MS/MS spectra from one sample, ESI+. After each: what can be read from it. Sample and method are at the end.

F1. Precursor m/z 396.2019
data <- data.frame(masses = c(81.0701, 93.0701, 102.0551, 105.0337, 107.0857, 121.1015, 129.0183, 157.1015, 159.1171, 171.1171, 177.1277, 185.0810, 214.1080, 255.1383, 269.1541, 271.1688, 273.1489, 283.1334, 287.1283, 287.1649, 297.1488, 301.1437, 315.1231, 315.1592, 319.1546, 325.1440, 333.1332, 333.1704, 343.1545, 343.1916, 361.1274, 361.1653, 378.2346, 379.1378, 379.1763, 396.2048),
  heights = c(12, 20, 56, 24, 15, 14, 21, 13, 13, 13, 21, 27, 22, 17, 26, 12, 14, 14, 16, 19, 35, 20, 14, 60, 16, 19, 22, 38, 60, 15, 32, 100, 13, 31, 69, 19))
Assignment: Composition C20H30NO7+; not identified further. Estimated probability 1.00. tR 6.1 min.
Annotated peaks: 396.2048 precursor | 379.1763 C20H27O7+ (NH3 lost) | 361.1653 C20H25O6+ (H2O + NH3 lost) | 343.1545 C20H23O5+ (2 H2O + NH3 lost) | 333.1704 C19H25O5+ (CH5NO2 lost) | 333.1332 C18H21O6+ (C2H9NO lost) | 325.1440 C20H21O4+ (H9NO3 lost) | 319.1546 C18H23O5+ (C2H7NO2 lost) | 315.1592 C19H23O4+ (CH7NO3 lost) | 315.1231 C18H19O5+ (C2H11NO2 lost) | 301.1437 C18H21O4+ (C2H9NO3 lost) | 297.1488 C19H21O3+ (CH9NO4 lost) | 287.1649 C18H23O3+ | 287.1283 C17H19O4+ | 283.1334 C18H19O3+ | 273.1489 C17H21O3+ | 271.1688 C18H23O2+ | 269.1541 C18H21O2+ | 255.1383 C17H19O2+ | 214.1080 C10H16NO4+ | 185.0810 C9H13O4+ | 177.1277 C12H17O+ | 171.1171 C13H15+ | 159.1171 C12H15+ | 157.1015 C12H13+ | 129.0183 C5H5O4+ | 121.1015 C9H13+ | 107.0857 C8H11+ | 105.0337 C7H5O+ | 93.0701 C7H9+ | 81.0701 C6H9+

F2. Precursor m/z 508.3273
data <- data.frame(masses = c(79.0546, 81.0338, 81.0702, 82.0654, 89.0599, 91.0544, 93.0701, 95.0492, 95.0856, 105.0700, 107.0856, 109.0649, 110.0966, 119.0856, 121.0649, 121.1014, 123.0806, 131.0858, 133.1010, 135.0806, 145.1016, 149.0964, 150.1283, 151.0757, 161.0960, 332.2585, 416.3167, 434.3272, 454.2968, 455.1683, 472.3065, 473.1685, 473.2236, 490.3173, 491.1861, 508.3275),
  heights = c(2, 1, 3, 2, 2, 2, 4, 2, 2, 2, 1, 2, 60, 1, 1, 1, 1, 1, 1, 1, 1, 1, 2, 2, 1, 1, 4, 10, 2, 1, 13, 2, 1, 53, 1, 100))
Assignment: Composition C28H46NO7+; not identified further. Estimated probability 1.00. tR 6.2 min.
Annotated peaks: 508.3275 precursor | 490.3173 C28H44NO6+ (H2O lost) | 472.3065 C28H42NO5+ (2 H2O lost) | 434.3272 C26H44NO4+ (C2H2O3 lost) | 416.3167 C26H42NO3+ (C2H4O4 lost) | 110.0966 C7H12N+ | 109.0649 C7H9O+ | 93.0701 C7H9+ | 81.0702 C6H9+

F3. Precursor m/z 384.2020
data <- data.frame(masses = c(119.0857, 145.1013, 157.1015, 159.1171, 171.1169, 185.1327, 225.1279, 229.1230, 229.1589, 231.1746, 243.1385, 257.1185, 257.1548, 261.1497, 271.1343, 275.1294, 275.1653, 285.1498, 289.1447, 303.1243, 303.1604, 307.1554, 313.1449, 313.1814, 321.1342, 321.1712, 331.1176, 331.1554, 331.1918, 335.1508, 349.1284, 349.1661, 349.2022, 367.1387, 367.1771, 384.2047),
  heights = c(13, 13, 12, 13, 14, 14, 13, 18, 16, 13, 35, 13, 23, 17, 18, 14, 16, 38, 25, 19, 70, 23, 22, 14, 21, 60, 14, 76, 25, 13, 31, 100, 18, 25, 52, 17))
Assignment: Ion C19H30NO7+, likely [M+NH4]+ of C19H26O7; structure open. Estimated probability 0.97. tR 6.2 min.
Annotated peaks: 384.2047 precursor | 349.1661 C19H25O6+ (H2O + NH3 lost) | 331.1554 C19H23O5+ (2 H2O + NH3 lost) | 321.1342 C17H21O6+ (C2H9NO lost) | 303.1604 C18H23O4+ (CH7NO3 lost) | 289.1447 C17H21O4+ (C2H9NO3 lost) | 285.1498 C18H21O3+ (CH9NO4 lost) | 275.1653 C17H23O3+ | 261.1497 C16H21O3+ | 257.1548 C17H21O2+ | 257.1185 C16H17O3+ | 243.1385 C16H19O2+ | 231.1746 C16H23O+ | 229.1589 C16H21O+ | 225.1279 C16H17O+ | 185.1327 C14H17+ | 171.1169 C13H15+ | 159.1171 C12H15+ | 157.1015 C12H13+ | 145.1013 C11H13+ | 119.0857 C9H11+

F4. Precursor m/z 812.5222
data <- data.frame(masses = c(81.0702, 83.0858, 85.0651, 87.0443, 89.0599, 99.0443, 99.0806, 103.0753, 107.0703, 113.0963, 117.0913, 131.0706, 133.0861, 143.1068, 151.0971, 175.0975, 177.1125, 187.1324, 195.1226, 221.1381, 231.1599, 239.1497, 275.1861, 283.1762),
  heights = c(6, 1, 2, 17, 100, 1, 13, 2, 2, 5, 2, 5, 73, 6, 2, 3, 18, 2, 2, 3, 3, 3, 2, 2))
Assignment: Ion C36H78NO18+, likely [M+NH4]+ of C36H74O18; structure open. Class: Organooxygen compounds. Estimated probability 0.91. tR 6.1 min.
Ranked candidates for C36H74O18 [M+NH4]+: CCC(COCCOCCOCCOCCOCCO)(COCCOCCOCCOCCOCCO)COCCOCCOCCOCCOCCO 0.30 | CCC(COCCOCCOCCOCCO)(COCCOCCOCCOCCO)COCCOCCOCCOCCOCCOCCOCCO (in silico) 0.05 | CCC(CO)(COCCOCCOCCOCCOCCOCCOCCO)COCCOCCOCCOCCOCCOCCOCCOCCO (in silico) 0.04 | none of these 0.61
Annotated peaks: 177.1125 C8H17O4+ | 143.1068 C8H15O2+ | 133.0861 C6H13O3+ | 131.0706 C6H11O3+ | 113.0963 C7H13O+ | 99.0806 C6H11O+ | 89.0599 C4H9O2+ | 87.0443 C4H7O2+ | 81.0702 C6H9+

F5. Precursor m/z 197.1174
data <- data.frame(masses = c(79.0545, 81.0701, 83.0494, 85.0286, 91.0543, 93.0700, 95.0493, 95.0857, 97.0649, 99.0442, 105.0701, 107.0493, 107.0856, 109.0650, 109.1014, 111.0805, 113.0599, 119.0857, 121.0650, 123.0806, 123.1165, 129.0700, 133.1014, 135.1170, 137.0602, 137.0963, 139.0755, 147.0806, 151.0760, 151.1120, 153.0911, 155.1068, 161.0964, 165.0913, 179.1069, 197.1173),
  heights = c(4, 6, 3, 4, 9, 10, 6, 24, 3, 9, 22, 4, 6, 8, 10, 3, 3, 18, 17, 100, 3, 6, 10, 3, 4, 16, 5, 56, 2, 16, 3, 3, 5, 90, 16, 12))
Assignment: Level 3: related to the [M+H]+ ion of Methyl jasmonate, CCC=CCC1C(=O)CCC1CC(=O)OC, with -C2H4 (-28.0313 Da). Likely C11H16O3, observed as [M+H]+. The formula is firmer than the structure. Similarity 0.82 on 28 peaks. tR 6.0 min.
Annotated peaks: 197.1173 precursor | 179.1069 C11H15O2+ (H2O lost) | 165.0913 C10H13O2+ (CH4O lost) | 161.0964 C11H13O+ (2 H2O lost) | 151.1120 C10H15O+ (CH2O2 lost) | 151.0760 C9H11O2+ (C2H6O lost) | 147.0806 C10H11O+ (CH6O2 lost) | 137.0963 C9H13O+ (C2H4O2 lost) | 137.0602 C8H9O2+ (C3H8O lost) | 133.1014 C10H13+ (CH2O2 + H2O lost) | 123.1165 C9H15+ (C2H2O3 lost) | 123.0806 C8H11O+ (C3H6O2 lost) | 121.0650 C8H9O+ (C3H8O2 lost) | 119.0857 C9H11+ (C2H6O3 lost) | 111.0805 C7H11O+ (C4H6O2 lost) | 109.1014 C8H13+ (C3H4O3 lost) | 109.0650 C7H9O+ (C4H8O2 lost) | 107.0856 C8H11+ (C3H6O3 lost) | 105.0701 C8H9+ (C3H8O3 lost) | 97.0649 C6H9O+ | 95.0857 C7H11+ | 95.0493 C6H7O+ | 93.0700 C7H9+ | 91.0543 C7H7+ | 83.0494 C5H7O+ | 81.0701 C6H9+ | 79.0545 C6H7+

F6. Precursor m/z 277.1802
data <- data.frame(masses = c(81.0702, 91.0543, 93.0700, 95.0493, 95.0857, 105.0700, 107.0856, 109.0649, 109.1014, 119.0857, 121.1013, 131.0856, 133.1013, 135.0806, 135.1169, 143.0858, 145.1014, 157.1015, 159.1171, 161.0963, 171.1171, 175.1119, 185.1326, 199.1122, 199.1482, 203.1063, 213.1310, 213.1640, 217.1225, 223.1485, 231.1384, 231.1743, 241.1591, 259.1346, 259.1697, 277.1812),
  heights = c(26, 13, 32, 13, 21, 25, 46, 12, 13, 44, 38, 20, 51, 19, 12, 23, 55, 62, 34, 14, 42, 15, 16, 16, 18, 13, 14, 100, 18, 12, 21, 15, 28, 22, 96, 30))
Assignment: Composition C17H25O3+; not identified further. Estimated probability 1.00. tR 6.2 min.
Annotated peaks: 277.1812 precursor | 259.1697 C17H23O2+ (H2O lost) | 241.1591 C17H21O+ (2 H2O lost) | 231.1743 C16H23O+ (CH2O2 lost) | 231.1384 C15H19O2+ (C2H6O lost) | 223.1485 C17H19+ (3 H2O lost) | 217.1225 C14H17O2+ (C3H8O lost) | 213.1640 C16H21+ (CH2O2 + H2O lost) | 203.1063 C13H15O2+ (C4H10O lost) | 199.1482 C15H19+ (C2H6O3 lost) | 199.1122 C14H15O+ (C3H10O2 lost) | 185.1326 C14H17+ (C3H8O3 lost) | 175.1119 C12H15O+ | 171.1171 C13H15+ | 161.0963 C11H13O+ | 159.1171 C12H15+ | 157.1015 C12H13+ | 145.1014 C11H13+ | 143.0858 C11H11+ | 135.1169 C10H15+ | 135.0806 C9H11O+ | 133.1013 C10H13+ | 131.0856 C10H11+ | 121.1013 C9H13+ | 119.0857 C9H11+ | 109.1014 C8H13+ | 109.0649 C7H9O+ | 107.0856 C8H11+ | 105.0700 C8H9+ | 95.0857 C7H11+ | 95.0493 C6H7O+ | 93.0700 C7H9+ | 91.0543 C7H7+ | 81.0702 C6H9+

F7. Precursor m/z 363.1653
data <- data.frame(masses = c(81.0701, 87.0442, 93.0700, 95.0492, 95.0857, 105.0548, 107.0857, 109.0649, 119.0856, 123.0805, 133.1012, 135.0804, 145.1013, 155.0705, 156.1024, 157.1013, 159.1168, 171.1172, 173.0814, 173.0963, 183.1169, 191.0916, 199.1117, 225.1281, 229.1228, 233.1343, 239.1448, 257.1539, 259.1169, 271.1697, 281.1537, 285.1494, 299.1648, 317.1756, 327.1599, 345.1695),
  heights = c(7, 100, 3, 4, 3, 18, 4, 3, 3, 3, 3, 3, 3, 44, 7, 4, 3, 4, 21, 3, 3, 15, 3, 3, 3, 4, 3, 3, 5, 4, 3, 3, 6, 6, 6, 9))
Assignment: Ion C16H27O9+, likely [M+H]+ of C16H26O9; structure open. Estimated probability 0.96. tR 6.3 min.
Ranked candidates for C16H26O9 [M+H]+: CC(O)CC(=O)OC(C)CC(=O)OC(C)CC(=O)OC(C)CC(=O)O 0.50 | none of these 0.50
Annotated peaks: 191.0916 C8H15O5+ | 173.0814 C8H13O4+ | 157.1013 C12H13+ | 155.0705 C8H11O3+ | 105.0548 C4H9O3+ | 87.0442 C4H7O2+ | 81.0701 C6H9+

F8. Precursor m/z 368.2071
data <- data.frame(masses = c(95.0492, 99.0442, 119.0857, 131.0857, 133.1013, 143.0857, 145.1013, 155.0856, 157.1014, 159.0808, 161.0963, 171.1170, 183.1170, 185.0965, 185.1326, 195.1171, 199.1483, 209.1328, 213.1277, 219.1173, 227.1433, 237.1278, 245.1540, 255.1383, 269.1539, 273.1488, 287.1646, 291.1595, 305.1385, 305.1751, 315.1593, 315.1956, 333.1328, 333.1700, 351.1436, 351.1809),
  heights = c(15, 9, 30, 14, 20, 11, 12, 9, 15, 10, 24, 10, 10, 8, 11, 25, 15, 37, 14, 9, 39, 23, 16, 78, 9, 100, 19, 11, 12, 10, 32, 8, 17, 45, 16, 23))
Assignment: Ion C19H30NO6+, likely [M+NH4]+ of C19H26O6; structure open. Estimated probability 0.97. tR 6.3 min.
Annotated peaks: 351.1809 C19H27O6+ (NH3 lost) | 333.1700 C19H25O5+ (H2O + NH3 lost) | 315.1593 C19H23O4+ (2 H2O + NH3 lost) | 305.1751 C18H25O4+ (CH5NO2 lost) | 305.1385 C17H21O5+ (C2H9NO lost) | 291.1595 C17H23O4+ (C2H7NO2 lost) | 287.1646 C18H23O3+ (CH7NO3 lost) | 273.1488 C17H21O3+ (C2H9NO3 lost) | 269.1539 C18H21O2+ (CH9NO4 lost) | 255.1383 C17H19O2+ | 245.1540 C16H21O2+ | 237.1278 C17H17O+ | 227.1433 C16H19O+ | 219.1173 C17H15+ | 209.1328 C16H17+ | 199.1483 C15H19+ | 195.1171 C15H15+ | 185.1326 C14H17+ | 185.0965 C13H13O+ | 183.1170 C14H15+ | 171.1170 C13H15+ | 161.0963 C11H13O+ | 159.0808 C11H11O+ | 157.1014 C12H13+ | 155.0856 C12H11+ | 145.1013 C11H13+ | 143.0857 C11H11+ | 133.1013 C10H13+ | 131.0857 C10H11+ | 119.0857 C9H11+ | 99.0442 C5H7O2+ | 95.0492 C6H7O+

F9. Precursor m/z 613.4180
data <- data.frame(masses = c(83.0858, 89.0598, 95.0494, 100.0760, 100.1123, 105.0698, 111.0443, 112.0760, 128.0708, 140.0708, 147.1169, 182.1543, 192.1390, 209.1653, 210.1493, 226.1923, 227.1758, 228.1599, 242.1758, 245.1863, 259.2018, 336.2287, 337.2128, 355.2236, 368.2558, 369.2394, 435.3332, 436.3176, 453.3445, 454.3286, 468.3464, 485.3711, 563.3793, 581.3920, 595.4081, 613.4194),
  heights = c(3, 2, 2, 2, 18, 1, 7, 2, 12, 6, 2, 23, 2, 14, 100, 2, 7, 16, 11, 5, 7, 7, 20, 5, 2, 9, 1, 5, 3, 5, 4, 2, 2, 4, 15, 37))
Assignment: Ion C31H57N4O8+, likely [M+H]+ of C31H56N4O8; structure open. Class: Fatty Acyls. Estimated probability 0.91. tR 6.0 min.
Annotated peaks: 613.4194 precursor | 595.4081 C31H55N4O7+ (H2O lost) | 581.3920 C30H53N4O7+ (CH4O lost) | 454.3286 C24H44N3O5+ | 436.3176 C24H42N3O4+ | 369.2394 C19H33N2O5+ | 355.2236 C18H31N2O5+ | 337.2128 C18H29N2O4+ | 336.2287 C18H30N3O3+ | 259.2018 C13H27N2O3+ | 245.1863 C12H25N2O3+ | 242.1758 C13H24NO3+ | 228.1599 C12H22NO3+ | 227.1758 C12H23N2O2+ | 210.1493 C12H20NO2+ | 209.1653 C12H21N2O+ | 182.1543 C11H20NO+ | 140.0708 C7H10NO2+ | 128.0708 C6H10NO2+ | 111.0443 C6H7O2+ | 100.1123 C6H14N+

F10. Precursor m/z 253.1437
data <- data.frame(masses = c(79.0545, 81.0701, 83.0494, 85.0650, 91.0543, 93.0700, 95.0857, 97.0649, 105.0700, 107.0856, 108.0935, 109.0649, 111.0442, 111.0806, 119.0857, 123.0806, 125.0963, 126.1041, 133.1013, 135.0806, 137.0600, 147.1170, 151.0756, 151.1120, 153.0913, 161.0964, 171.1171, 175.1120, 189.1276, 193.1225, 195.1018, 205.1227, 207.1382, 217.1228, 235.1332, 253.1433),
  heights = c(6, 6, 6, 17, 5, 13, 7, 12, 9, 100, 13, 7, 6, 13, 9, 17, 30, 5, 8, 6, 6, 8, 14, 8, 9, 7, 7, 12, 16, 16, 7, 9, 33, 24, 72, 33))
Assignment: Ion C14H21O4+, likely [M+H]+ of C14H20O4; structure open. Estimated probability 0.73. tR 6.2 min.
Annotated peaks: 253.1433 precursor | 235.1332 C14H19O3+ (H2O lost) | 217.1228 C14H17O2+ (2 H2O lost) | 207.1382 C13H19O2+ (CH2O2 lost) | 205.1227 C13H17O2+ (CH4O2 lost) | 195.1018 C11H15O3+ (C3H6O lost) | 193.1225 C12H17O2+ (C2H4O2 lost) | 189.1276 C13H17O+ (CH2O2 + H2O lost) | 175.1120 C12H15O+ (C2H6O3 lost) | 171.1171 C13H15+ (CH6O4 lost) | 161.0964 C11H13O+ (C3H8O3 lost) | 153.0913 C9H13O2+ | 151.1120 C10H15O+ | 151.0756 C9H11O2+ | 147.1170 C11H15+ | 137.0600 C8H9O2+ | 135.0806 C9H11O+ | 133.1013 C10H13+ | 125.0963 C8H13O+ | 123.0806 C8H11O+ | 119.0857 C9H11+ | 111.0806 C7H11O+ | 111.0442 C6H7O2+ | 109.0649 C7H9O+ | 107.0856 C8H11+ | 105.0700 C8H9+ | 97.0649 C6H9O+ | 95.0857 C7H11+ | 93.0700 C7H9+ | 91.0543 C7H7+ | 85.0650 C5H9O+ | 83.0494 C5H7O+ | 81.0701 C6H9+ | 79.0545 C6H7+

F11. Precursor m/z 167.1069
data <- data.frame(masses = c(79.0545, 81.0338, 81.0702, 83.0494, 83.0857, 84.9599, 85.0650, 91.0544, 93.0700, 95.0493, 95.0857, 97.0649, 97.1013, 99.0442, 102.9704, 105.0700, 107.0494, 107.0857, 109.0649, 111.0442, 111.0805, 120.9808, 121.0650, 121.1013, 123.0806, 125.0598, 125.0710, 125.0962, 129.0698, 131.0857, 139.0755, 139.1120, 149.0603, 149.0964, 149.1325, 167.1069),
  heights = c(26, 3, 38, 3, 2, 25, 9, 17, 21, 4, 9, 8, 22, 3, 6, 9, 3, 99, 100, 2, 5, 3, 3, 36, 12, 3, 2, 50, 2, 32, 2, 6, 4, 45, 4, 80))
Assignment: Composition C10H15O2+; not identified further. Estimated probability 1.00. tR 6.0 min.
Annotated peaks: 167.1069 precursor | 149.0964 C10H13O+ (H2O lost) | 139.1120 C9H15O+ (CO lost) | 131.0857 C10H11+ (2 H2O lost) | 125.0962 C8H13O+ (C2H2O lost) | 123.0806 C8H11O+ (C2H4O lost) | 121.1013 C9H13+ (CH2O2 lost) | 111.0805 C7H11O+ (C3H4O lost) | 109.0649 C7H9O+ (C3H6O lost) | 107.0857 C8H11+ (C2H4O2 lost) | 105.0700 C8H9+ (C2H6O2 lost) | 97.1013 C7H13+ (C3H2O2 lost) | 97.0649 C6H9O+ (C4H6O lost) | 95.0857 C7H11+ (C3H4O2 lost) | 93.0700 C7H9+ (C3H6O2 lost) | 91.0544 C7H7+ (C3H8O2 lost) | 85.0650 C5H9O+ (C5H6O lost) | 81.0702 C6H9+ (C4H6O2 lost) | 79.0545 C6H7+ (C4H8O2 lost)

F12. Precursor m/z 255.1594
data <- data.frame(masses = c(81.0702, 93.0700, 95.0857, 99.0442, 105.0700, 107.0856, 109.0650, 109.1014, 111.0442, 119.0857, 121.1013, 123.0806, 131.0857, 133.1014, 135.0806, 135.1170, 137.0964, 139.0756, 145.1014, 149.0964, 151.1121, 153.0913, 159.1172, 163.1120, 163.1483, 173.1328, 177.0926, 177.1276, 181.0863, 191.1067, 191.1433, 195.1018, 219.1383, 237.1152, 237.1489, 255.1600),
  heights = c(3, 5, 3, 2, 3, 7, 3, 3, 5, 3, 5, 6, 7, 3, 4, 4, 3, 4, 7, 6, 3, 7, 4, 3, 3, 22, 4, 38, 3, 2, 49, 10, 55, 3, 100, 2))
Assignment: Ion C14H23O4+, likely [M+H]+ of C14H22O4; structure open. Estimated probability 0.96. tR 6.0 min.
Annotated peaks: 255.1600 precursor | 237.1489 C14H21O3+ (H2O lost) | 219.1383 C14H19O2+ (2 H2O lost) | 195.1018 C11H15O3+ (C3H8O lost) | 191.1433 C13H19O+ (CH2O2 + H2O lost) | 177.1276 C12H17O+ (C2H6O3 lost) | 173.1328 C13H17+ (CH6O4 lost) | 159.1172 C12H15+ (C2H8O4 lost) | 153.0913 C9H13O2+ | 149.0964 C10H13O+ | 145.1014 C11H13+ | 135.0806 C9H11O+ | 131.0857 C10H11+ | 123.0806 C8H11O+ | 121.1013 C9H13+ | 111.0442 C6H7O2+ | 107.0856 C8H11+ | 93.0700 C7H9+

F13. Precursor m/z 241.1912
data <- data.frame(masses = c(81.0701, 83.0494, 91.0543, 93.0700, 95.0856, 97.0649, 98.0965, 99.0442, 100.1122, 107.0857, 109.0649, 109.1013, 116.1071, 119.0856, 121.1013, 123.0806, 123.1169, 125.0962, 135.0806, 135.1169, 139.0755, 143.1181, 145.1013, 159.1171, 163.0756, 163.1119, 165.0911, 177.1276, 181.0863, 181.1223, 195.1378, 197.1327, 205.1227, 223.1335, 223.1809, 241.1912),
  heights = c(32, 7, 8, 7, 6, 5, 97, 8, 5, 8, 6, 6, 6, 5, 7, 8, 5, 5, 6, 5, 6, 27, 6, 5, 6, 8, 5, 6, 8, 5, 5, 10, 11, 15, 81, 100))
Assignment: Composition C13H25N2O2+; not identified further. Estimated probability 0.99. tR 6.0 min.
Annotated peaks: 241.1912 precursor | 223.1809 C13H23N2O+ (H2O lost) | 195.1378 C12H19O2+ (CH6N2 lost) | 181.1223 C11H17O2+ (C2H8N2 lost) | 177.1276 C12H17O+ (CH8N2O lost) | 163.1119 C11H15O+ (C2H10N2O lost) | 159.1171 C12H15+ (CH10N2O2 lost) | 145.1013 C11H13+ (C2H12N2O2 lost) | 143.1181 C7H15N2O+ (C6H10O lost) | 139.0755 C8H11O2+ | 135.1169 C10H15+ | 125.0962 C8H13O+ | 123.1169 C9H15+ | 123.0806 C8H11O+ | 121.1013 C9H13+ | 119.0856 C9H11+ | 116.1071 C6H14NO+ | 109.1013 C8H13+ | 109.0649 C7H9O+ | 107.0857 C8H11+ | 100.1122 C6H14N+ | 99.0442 C5H7O2+ | 98.0965 C6H12N+ | 97.0649 C6H9O+ | 95.0856 C7H11+ | 93.0700 C7H9+ | 91.0543 C7H7+ | 83.0494 C5H7O+ | 81.0701 C6H9+

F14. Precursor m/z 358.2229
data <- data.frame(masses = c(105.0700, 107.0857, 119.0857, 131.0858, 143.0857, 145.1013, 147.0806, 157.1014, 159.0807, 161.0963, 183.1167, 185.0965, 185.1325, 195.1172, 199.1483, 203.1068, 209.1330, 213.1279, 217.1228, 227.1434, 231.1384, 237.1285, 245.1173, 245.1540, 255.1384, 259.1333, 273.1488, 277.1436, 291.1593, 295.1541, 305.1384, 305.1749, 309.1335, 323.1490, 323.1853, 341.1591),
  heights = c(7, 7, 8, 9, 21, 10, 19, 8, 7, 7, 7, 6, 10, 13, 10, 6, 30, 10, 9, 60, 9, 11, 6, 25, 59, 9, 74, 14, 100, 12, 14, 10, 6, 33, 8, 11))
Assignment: Ion C18H32NO6+, likely [M+NH4]+ of C18H28O6; structure open. Estimated probability 0.98. tR 6.1 min.
Annotated peaks: 323.1853 C18H27O5+ (H2O + NH3 lost) | 305.1749 C18H25O4+ (2 H2O + NH3 lost) | 295.1541 C16H23O5+ (C2H9NO lost) | 291.1593 C17H23O4+ (CH9NO2 lost) | 277.1436 C16H21O4+ (C2H11NO2 lost) | 273.1488 C17H21O3+ (CH11NO3 lost) | 259.1333 C16H19O3+ (C2H13NO3 lost) | 255.1384 C17H19O2+ | 245.1540 C16H21O2+ | 245.1173 C15H17O3+ | 231.1384 C15H19O2+ | 227.1434 C16H19O+ | 213.1279 C15H17O+ | 209.1330 C16H17+ | 199.1483 C15H19+ | 195.1172 C15H15+ | 185.1325 C14H17+ | 185.0965 C13H13O+ | 183.1167 C14H15+ | 161.0963 C11H13O+ | 159.0807 C11H11O+ | 157.1014 C12H13+ | 147.0806 C10H11O+ | 145.1013 C11H13+ | 143.0857 C11H11+ | 131.0858 C10H11+ | 119.0857 C9H11+ | 107.0857 C8H11+ | 105.0700 C8H9+

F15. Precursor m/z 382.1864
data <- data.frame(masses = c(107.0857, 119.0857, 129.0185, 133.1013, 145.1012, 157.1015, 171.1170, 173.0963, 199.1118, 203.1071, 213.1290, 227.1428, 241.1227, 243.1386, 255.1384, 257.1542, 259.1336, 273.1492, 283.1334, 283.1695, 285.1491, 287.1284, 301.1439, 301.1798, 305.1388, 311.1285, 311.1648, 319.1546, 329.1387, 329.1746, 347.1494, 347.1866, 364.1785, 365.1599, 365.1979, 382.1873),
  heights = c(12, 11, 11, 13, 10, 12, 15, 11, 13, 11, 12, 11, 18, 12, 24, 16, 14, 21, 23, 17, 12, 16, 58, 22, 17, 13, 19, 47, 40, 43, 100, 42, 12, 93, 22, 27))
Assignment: Composition C19H28NO7+; not identified further. Estimated probability 1.00. tR 6.0 min.
Annotated peaks: 382.1873 precursor | 365.1599 C19H25O7+ (NH3 lost) | 347.1494 C19H23O6+ (H2O + NH3 lost) | 329.1387 C19H21O5+ (2 H2O + NH3 lost) | 319.1546 C18H23O5+ (CH5NO2 lost) | 311.1285 C19H19O4+ (H9NO3 lost) | 305.1388 C17H21O5+ (C2H7NO2 lost) | 301.1439 C18H21O4+ (CH7NO3 lost) | 287.1284 C17H19O4+ (C2H9NO3 lost) | 285.1491 C18H21O3+ (CH7NO4 lost) | 283.1334 C18H19O3+ (CH9NO4 lost) | 273.1492 C17H21O3+ | 259.1336 C16H19O3+ | 257.1542 C17H21O2+ | 255.1384 C17H19O2+ | 243.1386 C16H19O2+ | 241.1227 C16H17O2+ | 227.1428 C16H19O+ | 203.1071 C13H15O2+ | 199.1118 C14H15O+ | 173.0963 C12H13O+ | 171.1170 C13H15+ | 157.1015 C12H13+ | 145.1012 C11H13+ | 133.1013 C10H13+ | 129.0185 C5H5O4+ | 119.0857 C9H11+ | 107.0857 C8H11+

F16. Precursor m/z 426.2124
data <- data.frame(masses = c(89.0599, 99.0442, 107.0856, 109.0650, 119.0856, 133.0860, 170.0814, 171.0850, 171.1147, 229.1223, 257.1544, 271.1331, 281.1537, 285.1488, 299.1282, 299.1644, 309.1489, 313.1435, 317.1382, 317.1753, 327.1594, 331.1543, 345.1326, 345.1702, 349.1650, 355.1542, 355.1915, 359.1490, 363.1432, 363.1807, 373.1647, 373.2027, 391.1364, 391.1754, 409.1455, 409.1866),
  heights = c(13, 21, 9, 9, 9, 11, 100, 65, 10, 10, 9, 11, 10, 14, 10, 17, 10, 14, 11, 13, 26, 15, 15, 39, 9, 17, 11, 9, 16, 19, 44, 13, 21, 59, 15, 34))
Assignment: Composition C21H32NO8+; not identified further. Estimated probability 1.00. tR 6.1 min.
Annotated peaks: 409.1866 C21H29O8+ (NH3 lost) | 391.1754 C21H27O7+ (H2O + NH3 lost) | 373.1647 C21H25O6+ (2 H2O + NH3 lost) | 363.1807 C20H27O6+ (CH5NO2 lost) | 359.1490 C20H23O6+ (CH9NO2 lost) | 355.1542 C21H23O5+ (H9NO3 lost) | 349.1650 C19H25O6+ (C2H7NO2 lost) | 345.1702 C20H25O5+ (CH7NO3 lost) | 331.1543 C19H23O5+ (C2H9NO3 lost) | 327.1594 C20H23O4+ (CH9NO4 lost) | 317.1753 C19H25O4+ | 317.1382 C18H21O5+ | 313.1435 C19H21O4+ | 309.1489 C20H21O3+ | 299.1644 C19H23O3+ | 299.1282 C18H19O4+ | 285.1488 C18H21O3+ | 281.1537 C19H21O2+ | 257.1544 C17H21O2+ | 229.1223 C15H17O2+ | 170.0814 C8H12NO3+ | 133.0860 C6H13O3+ | 119.0856 C9H11+ | 109.0650 C7H9O+ | 107.0856 C8H11+ | 99.0442 C5H7O2+ | 89.0599 C4H9O2+

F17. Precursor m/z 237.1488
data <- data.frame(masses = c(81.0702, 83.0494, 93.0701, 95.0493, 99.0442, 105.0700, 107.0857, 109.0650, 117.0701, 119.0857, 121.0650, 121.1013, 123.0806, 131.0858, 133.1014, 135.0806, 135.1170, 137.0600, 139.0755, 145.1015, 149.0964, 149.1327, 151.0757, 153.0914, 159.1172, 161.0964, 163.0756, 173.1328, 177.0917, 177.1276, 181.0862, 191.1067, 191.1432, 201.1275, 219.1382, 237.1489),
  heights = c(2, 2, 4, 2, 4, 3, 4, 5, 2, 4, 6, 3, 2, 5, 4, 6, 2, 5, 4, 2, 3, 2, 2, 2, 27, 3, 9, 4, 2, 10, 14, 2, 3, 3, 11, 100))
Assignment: Ion C14H21O3+, likely [M+H]+ of C14H20O3; structure open. Estimated probability 0.90. tR 6.2 min.
Annotated peaks: 237.1489 precursor | 219.1382 C14H19O2+ (H2O lost) | 201.1275 C14H17O+ (2 H2O lost) | 191.1432 C13H19O+ (CH2O2 lost) | 191.1067 C12H15O2+ (C2H6O lost) | 181.0862 C10H13O3+ (C4H8 lost) | 177.1276 C12H17O+ (C2H4O2 lost) | 177.0917 C11H13O2+ (C3H8O lost) | 173.1328 C13H17+ (CH2O2 + H2O lost) | 163.0756 C10H11O2+ (C4H10O lost) | 161.0964 C11H13O+ (C3H8O2 lost) | 159.1172 C12H15+ (C2H6O3 lost) | 153.0914 C9H13O2+ (C5H8O lost) | 151.0757 C9H11O2+ (C5H10O lost) | 149.1327 C11H17+ (C3H4O3 lost) | 149.0964 C10H13O+ (C4H8O2 lost) | 145.1015 C11H13+ (C3H8O3 lost) | 139.0755 C8H11O2+ (C6H10O lost) | 137.0600 C8H9O2+ | 135.1170 C10H15+ | 135.0806 C9H11O+ | 133.1014 C10H13+ | 131.0858 C10H11+ | 123.0806 C8H11O+ | 121.1013 C9H13+ | 121.0650 C8H9O+ | 119.0857 C9H11+ | 117.0701 C9H9+ | 109.0650 C7H9O+ | 107.0857 C8H11+ | 105.0700 C8H9+ | 99.0442 C5H7O2+ | 95.0493 C6H7O+ | 93.0701 C7H9+ | 83.0494 C5H7O+ | 81.0702 C6H9+

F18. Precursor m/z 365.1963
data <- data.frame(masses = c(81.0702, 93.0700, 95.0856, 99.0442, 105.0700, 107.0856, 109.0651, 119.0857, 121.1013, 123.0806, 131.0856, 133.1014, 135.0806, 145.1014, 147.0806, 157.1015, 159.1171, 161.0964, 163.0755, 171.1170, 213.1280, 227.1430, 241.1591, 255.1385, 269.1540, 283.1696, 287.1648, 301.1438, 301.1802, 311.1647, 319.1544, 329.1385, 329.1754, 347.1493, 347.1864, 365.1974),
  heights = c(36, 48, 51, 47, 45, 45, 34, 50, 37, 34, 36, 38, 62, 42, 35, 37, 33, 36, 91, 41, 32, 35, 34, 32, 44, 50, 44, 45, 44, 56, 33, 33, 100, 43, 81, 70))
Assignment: Composition C20H29O6+; not identified further. Estimated probability 1.00. tR 6.3 min.
Annotated peaks: 365.1974 precursor | 347.1864 C20H27O5+ (H2O lost) | 329.1754 C20H25O4+ (2 H2O lost) | 319.1544 C18H23O5+ (C2H6O lost) | 311.1647 C20H23O3+ (3 H2O lost) | 301.1802 C19H25O3+ (CH2O2 + H2O lost) | 301.1438 C18H21O4+ (C2H8O2 lost) | 287.1648 C18H23O3+ (C2H6O3 lost) | 283.1696 C19H23O2+ (CH6O4 lost) | 269.1540 C18H21O2+ (C2H8O4 lost) | 255.1385 C17H19O2+ | 241.1591 C17H21O+ | 227.1430 C16H19O+ | 213.1280 C15H17O+ | 171.1170 C13H15+ | 163.0755 C10H11O2+ | 161.0964 C11H13O+ | 159.1171 C12H15+ | 157.1015 C12H13+ | 147.0806 C10H11O+ | 145.1014 C11H13+ | 135.0806 C9H11O+ | 133.1014 C10H13+ | 131.0856 C10H11+ | 123.0806 C8H11O+ | 121.1013 C9H13+ | 119.0857 C9H11+ | 109.0651 C7H9O+ | 107.0856 C8H11+ | 105.0700 C8H9+ | 99.0442 C5H7O2+ | 95.0856 C7H11+ | 93.0700 C7H9+ | 81.0702 C6H9+

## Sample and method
Source given for the study: environmental samples
MS platform: Q Exactive
Study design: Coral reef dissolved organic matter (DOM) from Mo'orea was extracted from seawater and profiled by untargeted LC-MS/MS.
Method: Q Exactive LC-MS/MS, PPL extract
Material: seawater DOM (PPL extract)
Setting: coral reef, Mo'orea
Data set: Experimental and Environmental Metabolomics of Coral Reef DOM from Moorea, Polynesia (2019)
